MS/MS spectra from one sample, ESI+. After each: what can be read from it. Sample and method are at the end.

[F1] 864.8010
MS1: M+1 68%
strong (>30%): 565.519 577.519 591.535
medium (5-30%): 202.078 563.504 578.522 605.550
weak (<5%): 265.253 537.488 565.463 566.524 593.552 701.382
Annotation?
triacylglycerol; TG 51:1; C54H102O6; [M+NH4]+. Elutes at 743 s. Collision energy 23.
Peak formulas, by exact mass: 563.504 C36H67O4+; 565.519 C36H69O4+; 577.519 C37H69O4+; 591.535 C38H71O4+; 593.552 C38H73O4+; 605.550 C39H73O4+

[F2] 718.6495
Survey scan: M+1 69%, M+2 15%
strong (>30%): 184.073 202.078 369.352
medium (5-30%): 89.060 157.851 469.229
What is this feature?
Fragments are those of a cholesteryl ester. Mass fits CE 22:4, C49H80O2, as [M+NH4]+. Elutes at 737 s. Collision energy 23.
Peak formulas, by exact mass: 369.352 C27H45+

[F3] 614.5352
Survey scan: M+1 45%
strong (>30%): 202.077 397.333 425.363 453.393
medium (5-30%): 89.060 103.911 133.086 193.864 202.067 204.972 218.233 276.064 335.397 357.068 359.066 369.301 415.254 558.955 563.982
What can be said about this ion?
Ion C36H72NO6+, likely [M+NH4]+ of C36H68O6; structure open. Elutes at 748 s. Collision energy 23.
Peak formulas, by exact mass: 425.363 C26H49O4+; 453.393 C28H53O4+

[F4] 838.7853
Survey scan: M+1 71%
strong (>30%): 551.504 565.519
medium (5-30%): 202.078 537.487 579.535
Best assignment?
Lipid: TG 49:0 (C52H100O6, [M+NH4]+). Only the total of carbons and double bonds is known. Elutes at 740 s. Collision energy 23.
Peak formulas, by exact mass: 537.487 C34H65O4+; 551.504 C35H67O4+; 565.519 C36H69O4+; 579.535 C37H71O4+

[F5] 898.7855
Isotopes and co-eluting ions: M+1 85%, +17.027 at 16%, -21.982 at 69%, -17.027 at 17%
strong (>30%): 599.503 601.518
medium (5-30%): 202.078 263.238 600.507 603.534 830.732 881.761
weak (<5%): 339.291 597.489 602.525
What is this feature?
[M+NH4]+ of TG 54:5, C57H100O6 (rule-based lipid annotation). Elutes at 734 s. Collision energy 23.
Peak formulas, by exact mass: 597.489 C39H65O4+; 599.503 C39H67O4+; 601.518 C39H69O4+; 603.534 C39H71O4+; 881.761 C57H101O6+ (loss of NH3)

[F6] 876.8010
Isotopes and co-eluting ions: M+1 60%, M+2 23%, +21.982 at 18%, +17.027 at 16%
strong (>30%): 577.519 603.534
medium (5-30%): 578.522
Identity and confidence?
triacylglycerol; TG 52:2; C55H102O6; [M+NH4]+. Elutes at 737 s. Collision energy 23.
Peak formulas, by exact mass: 577.519 C37H69O4+; 603.534 C39H71O4+

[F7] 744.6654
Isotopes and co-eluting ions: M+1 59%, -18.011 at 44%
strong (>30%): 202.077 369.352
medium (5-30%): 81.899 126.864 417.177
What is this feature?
CE 24:5, C51H82O2, [M+NH4]+; cholesteryl ester by its class-specific fragments. Elutes at 747 s. Collision energy 23.
Peak formulas, by exact mass: 369.352 C27H45+

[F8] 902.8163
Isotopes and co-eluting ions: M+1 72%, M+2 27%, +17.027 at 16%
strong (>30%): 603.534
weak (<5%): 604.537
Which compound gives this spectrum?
Level 3: TG 54:3 | C57H104O6 | [M+NH4]+. Elutes at 743 s. Collision energy 23.
Peak formulas, by exact mass: 603.534 C39H71O4+

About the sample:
Species: Homo sapiens
Instrument: Thermo Orbitrap Exploris 240
Preparation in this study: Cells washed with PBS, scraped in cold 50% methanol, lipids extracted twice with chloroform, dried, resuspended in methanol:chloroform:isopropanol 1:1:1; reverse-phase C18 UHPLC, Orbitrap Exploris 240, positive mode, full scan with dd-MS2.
Sample: material: cultured fibroblast cells; time: 24 hours post infection; treatment: HCMV infection (TB40/E-GFP); strain: HFF-hTERT fibroblasts; chromatography: Reversed phase; Phenomenex Kinetex C18 (100 x 2.1mm,2.6um)
Dataset: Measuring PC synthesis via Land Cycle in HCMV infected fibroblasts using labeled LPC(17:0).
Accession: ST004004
